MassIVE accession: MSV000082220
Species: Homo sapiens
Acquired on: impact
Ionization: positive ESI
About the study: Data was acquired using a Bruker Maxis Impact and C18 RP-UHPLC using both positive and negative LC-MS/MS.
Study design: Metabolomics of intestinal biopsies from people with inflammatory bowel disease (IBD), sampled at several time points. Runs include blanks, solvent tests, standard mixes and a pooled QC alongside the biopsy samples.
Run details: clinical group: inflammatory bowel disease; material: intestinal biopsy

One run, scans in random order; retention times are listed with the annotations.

{"id": "S1", "charge_state": "1+", "precursor": 578.1013, "moz": [58.0443,73.0296,80.0556,87.0452,89.0606,102.0681,111.0733,117.0907,124.0818,133.0864,144.0775,146.0948,155.0991,159.1026,166.0902,168.1065,177.1123,221.1372], "rel_int": [11,20,17,14,82,47,10,8,49,100,18,27,9,6,11,6,45,8], "assignment": ["","C3H5O2+","","C4H7O2+","","","","","","","","","","","","","",""]}
Level 4: C25H18FN7O7P+. Retention 4.5 min.

{"id": "S2", "charge_state": "1+", "precursor": 718.5765, "moz": [184.0749,264.2697,265.2742,266.2844,272.2597,284.2951,518.4919,520.5109,538.5204,539.5261,540.5282,556.5332,557.5359,577.5225,715.4005], "rel_int": [100,16,12,16,7,14,6,8,69,43,10,23,12,5,7], "assignment": ["C5H15NO4P+","C18H34N+","","C18H36N+","C16H34NO2+","C18H38NO+","","C34H66NO2+","C34H68NO3+","","","C34H70NO4+","","C37H69O4+",""]}
Lipid: PC O-32:1 (C40H80NO7P, [M+H]+). Retention 8.8 min.

{"id": "S3", "charge_state": "1+", "precursor": 716.5712, "moz": [184.0743,252.2696,253.2687,264.2695,265.2719,272.2574,282.2816,283.2832,506.4944,518.4908,519.4991,520.5077,536.5062,537.5065,577.5260,698.5544,699.5588,714.3823], "rel_int": [31,17,3,100,19,9,12,5,8,25,14,7,17,7,4,9,4,3], "assignment": ["C9H12O4+•","C17H34N+","","C18H34N+","","","","","C33H64NO2+","","","","C34H66NO3+","","","","",""]}
[M+H]+ of HexCer 34:1;O3, C40H77NO9; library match, given at the level the spectrum supports. Sum composition; the individual chains are not resolved. Retention 8.7 min.

{"id": "S4", "charge_state": "1+", "precursor": 730.5771, "moz": [123.1180,177.1120,184.0741,185.0758,265.2543,294.3149,295.3165,307.3015,308.2921,337.2758,339.2912,340.2953,392.2948,589.5574,591.5615,728.3945], "rel_int": [6,3,100,6,5,4,4,6,4,7,45,10,10,9,5,5], "assignment": ["C9H15+","","C5H15NO4P+","","C18H33O+","","","C21H39O+","","C21H37O3+","C21H39O3+","","","C39H73O3+","",""]}
Composition C41H81NO7P+; not identified further. Retention 8.2 min.

{"id": "S5", "charge_state": "1+", "precursor": 459.3028, "moz": [147.1198,235.0527,236.0584,291.1150,292.1178,347.1784,348.1815,403.2411], "rel_int": [7,71,5,100,35,92,29,6], "assignment": ["","C12H12O3P+","","C16H20O3P+","","C20H28O3P+","","C24H36O3P+"]}
Likely formula C28H43O3P ([M+H]+, ion C28H44O3P+). Retention 8.8 min.
Chance of each structure for C28H43O3P [M+H]+: bis(2,4-ditert-butylphenyl) hydrogen phosphite, CC(C)(C)c1ccc(OP(O)Oc2ccc(C(C)(C)C)cc2C(C)(C)C)c(C(C)(C)C)c1 0.49 | bis(3,5-ditert-butylphenyl) hydrogen phosphite, CC(C)(C)c1cc(OP(O)Oc2cc(C(C)(C)C)cc(C(C)(C)C)c2)cc(C(C)(C)C)c1 0.03 | bis(3,4-ditert-butylphenyl) hydrogen phosphite, CC(C)(C)c1ccc(OP(O)Oc2ccc(C(C)(C)C)c(C(C)(C)C)c2)cc1C(C)(C)C 0.03 | other 0.45

{"id": "S6", "charge_state": "1+", "precursor": 601.3207, "moz": [86.0973,141.1032,157.0957,169.0993,185.0924,185.1636,205.0806,213.1585,256.1323,300.1919,302.1357,303.1438,371.1590,389.1680,390.1722], "rel_int": [6,12,11,34,24,19,7,19,16,5,100,20,6,36,6], "assignment": ["C5H12N+","C7H13N2O+","","","C8H13N2O3+","","","","","","C12H20N3O6+","","","C15H25N4O8+",""]}
Likely formula C26H44N6O10 ([M+H]+, ion C26H45N6O10+). Retention 2.0 min.
